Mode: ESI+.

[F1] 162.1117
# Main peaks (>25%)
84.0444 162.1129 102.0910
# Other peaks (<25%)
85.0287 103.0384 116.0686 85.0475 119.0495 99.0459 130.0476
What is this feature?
Main product ions: 116.0686 C5H10NO2+, 103.0384 C4H7O3+, 102.0910 C5H12NO+, 85.0287 C4H5O2+, 84.0444 C4H6NO+. Ion formula C7H16NO3+; adduct and structure open. Retention 0.3 min.
Ranked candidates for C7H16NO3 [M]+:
  0.24 Carnitine, C[N+](C)(C)CC(O)CC(=O)O
  0.76 something else

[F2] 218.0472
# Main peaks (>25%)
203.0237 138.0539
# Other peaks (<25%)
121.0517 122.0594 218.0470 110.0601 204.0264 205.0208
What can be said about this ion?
Peaks explained: 138.0539 C7H8NO2+, 122.0594 C7H8NO+, 110.0601 C6H8NO+. C8H12NO4S+; most likely C8H11NO4S as [M+H]+. No structure assigned. Retention 0.3 min.
Ranked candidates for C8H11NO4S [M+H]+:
  0.28 4-amino-5-methoxy-2-methylbenzenesulfonic acid, COc1cc(S(=O)(=O)O)c(C)cc1N
  0.08 4-methoxy-3-(methylamino)benzenesulfonic acid, CNc1cc(S(=O)(=O)O)ccc1OC
  0.64 something else

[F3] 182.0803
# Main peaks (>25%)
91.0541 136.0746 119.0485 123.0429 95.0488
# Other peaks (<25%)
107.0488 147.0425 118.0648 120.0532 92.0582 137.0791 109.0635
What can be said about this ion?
The precursor loses CH2O2 (formic acid (or H2O + CO)) to 136.0746. Diagnostic: 136.0746 tyrosine immonium, 91.0541 benzyl/tropylium. [M+H]+ of Tyrosine (C9H11NO3); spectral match. NC(Cc1ccc(O)cc1)C(=O)O. Retention 0.4 min.

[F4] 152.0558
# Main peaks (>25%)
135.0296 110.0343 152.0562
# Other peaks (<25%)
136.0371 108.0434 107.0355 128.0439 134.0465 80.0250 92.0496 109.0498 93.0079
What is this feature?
Peaks explained: 135.0296 C5H3N4O+, 134.0465 C5H4N5+, 110.0343 C4H4N3O+, 109.0498 C4H5N4+. Tentative: guanine (C5H5N5O, [M+H]+), n1c(N)nc2nc[nH]c2c1O, or a close isomer. The spectrum does not separate it from Isoguanine (Nc1nc(=O)[nH]c2nc[nH]c12). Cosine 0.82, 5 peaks. Retention 0.4 min.

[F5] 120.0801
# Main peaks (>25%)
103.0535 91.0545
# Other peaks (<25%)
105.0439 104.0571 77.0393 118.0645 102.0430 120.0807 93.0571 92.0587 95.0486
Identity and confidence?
Fragment formulas: 103.0535 C8H7+, 91.0545 C7H7+, 77.0393 C6H5+. Ion formula C8H10N+; adduct and structure open. Possibly formed in the source. Retention 0.5 min.

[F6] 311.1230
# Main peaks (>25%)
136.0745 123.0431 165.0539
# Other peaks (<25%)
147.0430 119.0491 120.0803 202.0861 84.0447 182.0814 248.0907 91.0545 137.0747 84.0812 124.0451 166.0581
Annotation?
Characteristic ions: 136.0745 tyrosine immonium. Putatively Glutamyltyrosine (C14H18N2O6, [M+H]+): NC(CCC(=O)NC(Cc1ccc(O)cc1)C(=O)O)C(=O)O. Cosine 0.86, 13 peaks. Retention 0.6 min.

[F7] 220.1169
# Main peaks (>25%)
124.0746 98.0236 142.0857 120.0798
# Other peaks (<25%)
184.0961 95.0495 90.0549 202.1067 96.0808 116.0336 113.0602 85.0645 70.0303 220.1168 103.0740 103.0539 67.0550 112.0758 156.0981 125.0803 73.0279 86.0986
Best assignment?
C9H17NO5, [M+H]+: pantothenic acid or an isomer (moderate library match). CC(C)(CO)C(O)C(=O)NCCC(=O)O. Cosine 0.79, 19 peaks. Retention 0.6 min.

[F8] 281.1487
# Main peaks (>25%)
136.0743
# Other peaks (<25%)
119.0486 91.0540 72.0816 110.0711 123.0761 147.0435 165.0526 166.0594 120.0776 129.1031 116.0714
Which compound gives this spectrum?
Diagnostic: 136.0743 tyrosine immonium, 91.0540 benzyl/tropylium. Level 3: C14H20N2O4 | [M+H]+ | Tyrosyl-Valine or isomer | CC(C)C(NC(=O)C(N)Cc1ccc(O)cc1)C(=O)O. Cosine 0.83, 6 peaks. Retention 0.7 min.

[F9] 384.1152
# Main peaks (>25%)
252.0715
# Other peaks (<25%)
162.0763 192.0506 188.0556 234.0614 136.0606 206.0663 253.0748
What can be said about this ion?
Putatively S-N6-succinyladenosine (C14H17N5O8, [M+H]+): O=C(O)CC(Nc1ncnc2c1ncn2C1OC(CO)C(O)C1O)C(=O)O. Retention 0.7 min.

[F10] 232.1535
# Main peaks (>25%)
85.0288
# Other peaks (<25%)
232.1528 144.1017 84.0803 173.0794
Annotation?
Assigned ions: 144.1017 C7H14NO2+, 85.0288 C4H5O2+. Level 3: CAR 4:0 | C11H21NO4 | [M+H]+. Retention 0.7 min.

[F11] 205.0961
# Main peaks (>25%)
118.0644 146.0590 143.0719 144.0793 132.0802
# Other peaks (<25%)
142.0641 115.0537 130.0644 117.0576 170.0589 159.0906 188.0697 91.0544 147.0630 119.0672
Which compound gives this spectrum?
Main product ions: 146.0590 C9H8NO+, 118.0644 C8H8N+. Putatively Tryptophan (C11H12N2O2, [M+H]+): NC(Cc1c[nH]c2ccccc12)C(=O)O. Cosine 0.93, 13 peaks. Retention 1.0 min.

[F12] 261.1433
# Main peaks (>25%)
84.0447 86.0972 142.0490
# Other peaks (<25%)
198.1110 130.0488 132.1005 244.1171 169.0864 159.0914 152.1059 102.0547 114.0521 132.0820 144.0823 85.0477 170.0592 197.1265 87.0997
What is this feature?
Assigned ions: 198.1110 C10H16NO3+, 142.0490 C6H8NO3+, 132.1005 C6H14NO2+, 130.0488 C5H8NO3+, 86.0972 C5H12N+, 84.0447 C4H6NO+. [M+H]+ of C11H20N2O5: gamma-Glutamylleucine, CC(C)CC(NC(=O)CCC(N)C(=O)O)C(=O)O, or an isomer much like it. Retention 1.2 min.
Ranked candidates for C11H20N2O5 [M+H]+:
  0.48 gamma-Glutamylleucine, CC(C)CC(NC(=O)CCC(N)C(=O)O)C(=O)O
  0.05 gamma-Glu-Ile, CCC(C)C(NC(=O)CCC(N)C(=O)O)C(=O)O
  0.04 CC(C)CC(NC(CCC(N)=O)C(=O)O)C(=O)O
  0.03 Glu-Leu, CC(C)CC(NC(=O)C(N)CCC(=O)O)C(=O)O
  0.40 something else

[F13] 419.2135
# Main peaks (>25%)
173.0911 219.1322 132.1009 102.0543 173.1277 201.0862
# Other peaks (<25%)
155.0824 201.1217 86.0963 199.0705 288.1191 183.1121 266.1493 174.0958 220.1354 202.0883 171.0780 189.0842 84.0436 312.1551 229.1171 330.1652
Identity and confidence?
Fragment formulas: 219.1322 C9H19N2O4+, 173.0911 C7H13N2O3+. C17H31N4O8+; most likely C17H30N4O8 as [M+H]+. No structure assigned. Retention 1.2 min.
Ranked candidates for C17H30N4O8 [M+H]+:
  0.13 CC(C)CC(NC(=O)C(CO)NC(=O)C(CCC(=O)O)NC(=O)C(C)N)C(=O)O (in silico)
  0.04 CCC(C)C(NC(=O)C(CO)NC(=O)C(CCC(=O)O)NC(=O)C(C)N)C(=O)O (in silico)
  0.83 something else

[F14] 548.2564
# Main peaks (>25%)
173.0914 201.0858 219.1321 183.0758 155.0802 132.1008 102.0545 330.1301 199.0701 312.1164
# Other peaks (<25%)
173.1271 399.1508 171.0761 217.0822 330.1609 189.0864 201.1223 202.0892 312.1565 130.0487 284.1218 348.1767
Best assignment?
Main product ions: 219.1321 C9H19N2O4+, 201.0858 C8H13N2O4+, 173.0914 C7H13N2O3+. C22H38N5O11+; most likely C22H37N5O11 as [M+H]+. No structure assigned. Retention 1.6 min.

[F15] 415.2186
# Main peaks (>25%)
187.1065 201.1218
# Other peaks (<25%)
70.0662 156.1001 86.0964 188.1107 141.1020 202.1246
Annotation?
Fragments: 201.1218 C9H17N2O3+, 187.1065 C8H15N2O3+, 70.0662 C4H8N+. C18H31N4O7+; most likely C18H30N4O7 as [M+H]+. No structure assigned. Retention 2.0 min.
Ranked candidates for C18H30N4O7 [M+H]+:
  0.08 CCC(C)C(NC(=O)C(N)CC(=O)O)C(=O)N1CCCC1C(=O)NC(C)C(=O)O (in silico)
  0.04 CC(C)CC(NC(=O)C(N)CC(=O)O)C(=O)N1CCCC1C(=O)NC(C)C(=O)O (in silico)
  0.88 something else

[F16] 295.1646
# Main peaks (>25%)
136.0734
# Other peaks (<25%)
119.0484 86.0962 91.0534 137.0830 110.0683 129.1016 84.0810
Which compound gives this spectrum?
Main product ions: 136.0734 C8H10NO+, 119.0484 C8H7O+, 91.0534 C7H7+, 86.0962 C5H12N+. [M+H]+ of C15H22N2O4: H-Tyr-Leu-OH, CC(C)CC(NC(=O)C(N)Cc1ccc(O)cc1)C(=O)O, or an isomer much like it. Retention 2.2 min.
Ranked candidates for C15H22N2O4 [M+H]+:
  0.40 H-Tyr-Leu-OH, CC(C)CC(NC(=O)C(N)Cc1ccc(O)cc1)C(=O)O
  0.09 H-Tyr-Ile-OH, CCC(C)C(NC(=O)C(N)Cc1ccc(O)cc1)C(=O)O
  0.51 something else

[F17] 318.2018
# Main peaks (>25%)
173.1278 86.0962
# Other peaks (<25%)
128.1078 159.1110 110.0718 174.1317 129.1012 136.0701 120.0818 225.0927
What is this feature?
Assigned ions: 173.1278 C8H17N2O2+, 128.1078 C7H14NO+, 86.0962 C5H12N+. C14H28N3O5+; most likely C14H27N3O5 as [M+H]+. No structure assigned. Retention 2.5 min.
Ranked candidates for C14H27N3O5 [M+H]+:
  0.19 Ser-Leu-Val, CC(C)CC(NC(=O)C(N)CO)C(=O)NC(C(=O)O)C(C)C
  0.11 Ser-Ile-Val, CCC(C)C(NC(=O)C(N)CO)C(=O)NC(C(=O)O)C(C)C
  0.70 something else

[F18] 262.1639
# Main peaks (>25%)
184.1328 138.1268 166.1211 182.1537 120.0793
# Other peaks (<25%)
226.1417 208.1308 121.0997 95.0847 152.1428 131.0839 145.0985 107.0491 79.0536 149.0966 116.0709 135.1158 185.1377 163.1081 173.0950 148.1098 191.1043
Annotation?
Peaks explained: 184.1328 C10H18NO2+, 166.1211 C10H16NO+, 138.1268 C9H16N+. C12H24NO5+; most likely C12H23NO5 as [M+H]+. No structure assigned. Retention 2.5 min.

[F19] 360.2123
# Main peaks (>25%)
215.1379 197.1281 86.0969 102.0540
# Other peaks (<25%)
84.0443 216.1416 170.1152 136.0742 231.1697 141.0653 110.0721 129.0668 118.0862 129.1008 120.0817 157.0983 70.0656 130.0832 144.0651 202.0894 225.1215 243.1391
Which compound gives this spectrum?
Peaks explained: 215.1379 C10H19N2O3+, 197.1281 C10H17N2O2+. C16H30N3O6+; most likely C16H29N3O6 as [M+H]+. No structure assigned. Retention 2.5 min.
Ranked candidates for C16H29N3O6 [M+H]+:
  0.10 Glu-Val-Leu, CC(C)CC(NC(=O)C(NC(=O)C(N)CCC(=O)O)C(C)C)C(=O)O
  0.09 Glu-Leu-Val, CC(C)CC(NC(=O)C(N)CCC(=O)O)C(=O)NC(C(=O)O)C(C)C
  0.04 Glu-Val-Ile, CCC(C)C(NC(=O)C(NC(=O)C(N)CCC(=O)O)C(C)C)C(=O)O
  0.04 Glu-Ile-Val, CCC(C)C(NC(=O)C(N)CCC(=O)O)C(=O)NC(C(=O)O)C(C)C
  0.73 something else

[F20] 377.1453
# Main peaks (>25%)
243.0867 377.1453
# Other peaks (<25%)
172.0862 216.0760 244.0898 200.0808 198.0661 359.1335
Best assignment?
Main product ions: 200.0808 C11H10N3O+, 172.0862 C10H10N3+. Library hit: Riboflavin; C17H20N4O6; [M+H]+; OC(Cn1c2nc(=O)[nH]c(=O)c-2nc2cc(C)c(C)cc21)C(O)C(O)CO. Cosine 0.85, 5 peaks. Retention 2.8 min.

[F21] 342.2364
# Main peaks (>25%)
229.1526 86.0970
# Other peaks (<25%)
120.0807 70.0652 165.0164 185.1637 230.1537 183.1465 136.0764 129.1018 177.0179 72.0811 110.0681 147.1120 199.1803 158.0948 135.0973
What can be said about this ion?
Main product ions: 229.1526 C11H21N2O3+, 86.0970 C5H12N+. Tentative: diprotin A (C17H31N3O4, [M+H]+), CCC(C)C(N)C(=O)N1CCCC1C(=O)NC(C(=O)O)C(C)CC, or a close isomer. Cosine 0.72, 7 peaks. Retention 3.2 min.

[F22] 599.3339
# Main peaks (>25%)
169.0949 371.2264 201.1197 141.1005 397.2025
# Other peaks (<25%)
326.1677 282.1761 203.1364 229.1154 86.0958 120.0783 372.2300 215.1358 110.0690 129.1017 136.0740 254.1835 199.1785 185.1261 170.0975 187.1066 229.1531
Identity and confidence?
Assigned ions: 282.1761 C9H24N5O5+, 141.1005 C7H13N2O+. C27H47N6O9+; most likely C27H46N6O9 as [M+H]+. No structure assigned. Class: Polypeptides. Retention 3.4 min.

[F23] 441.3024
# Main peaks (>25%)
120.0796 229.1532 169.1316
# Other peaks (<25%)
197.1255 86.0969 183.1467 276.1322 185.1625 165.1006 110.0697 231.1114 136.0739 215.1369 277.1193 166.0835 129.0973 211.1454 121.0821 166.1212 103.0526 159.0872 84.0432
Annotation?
Main product ions: 229.1532 C11H21N2O3+, 185.1625 C10H21N2O+, 183.1467 C10H19N2O+, 169.1316 C9H17N2O+, 120.0796 C8H10N+, 86.0969 C5H12N+. C22H41N4O5+; most likely C22H40N4O5 as [M+H]+. No structure assigned. Retention 3.4 min.

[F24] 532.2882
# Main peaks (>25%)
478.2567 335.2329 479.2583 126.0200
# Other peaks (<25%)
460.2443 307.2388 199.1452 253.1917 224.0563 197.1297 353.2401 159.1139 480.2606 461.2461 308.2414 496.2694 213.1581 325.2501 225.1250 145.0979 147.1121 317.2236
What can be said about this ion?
Peaks explained: 335.2329 C24H31O+, 307.2388 C23H31+, 253.1917 C19H25+, 199.1452 C15H19+, 197.1297 C15H17+, 126.0200 C2H8NO3S+. Level 3: related to the [M+H]+ ion of a known compound, CC(CCC(O)C(C)C(=O)NCCS(=O)(=O)O)C1CCC2C3C(O)CC4CC(O)CCC4(C)C3CC(O)C12C, with -C3H6 (-42.0470 Da). So [M+H]+ of C26H45NO8S. The scaffold is a hypothesis. Retention 4.1 min.

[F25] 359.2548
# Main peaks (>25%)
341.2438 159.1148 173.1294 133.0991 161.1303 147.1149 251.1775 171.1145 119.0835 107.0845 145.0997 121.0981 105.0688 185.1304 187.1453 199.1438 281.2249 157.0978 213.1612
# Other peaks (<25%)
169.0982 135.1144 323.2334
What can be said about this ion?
Main product ions: 341.2438 C23H33O2+, 159.1148 C12H15+, 133.0991 C10H13+. Ion formula C23H35O3+; adduct and structure open. Retention 4.4 min.
Ranked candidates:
  0.44 Norhyocholic acid, CC(CC(=O)O)C1CCC2C3C(O)C(O)C4CC(O)CCC4(C)C3CCC12C as [M+H-2H2O]+
  0.06 CC12CCC(O)CC1=CCC1C2CCC2(C)C(C3COC(=O)C3)CCC12 as [M+H]+
  0.50 something else

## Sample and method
Species: Mus musculus
MS platform: impact
Run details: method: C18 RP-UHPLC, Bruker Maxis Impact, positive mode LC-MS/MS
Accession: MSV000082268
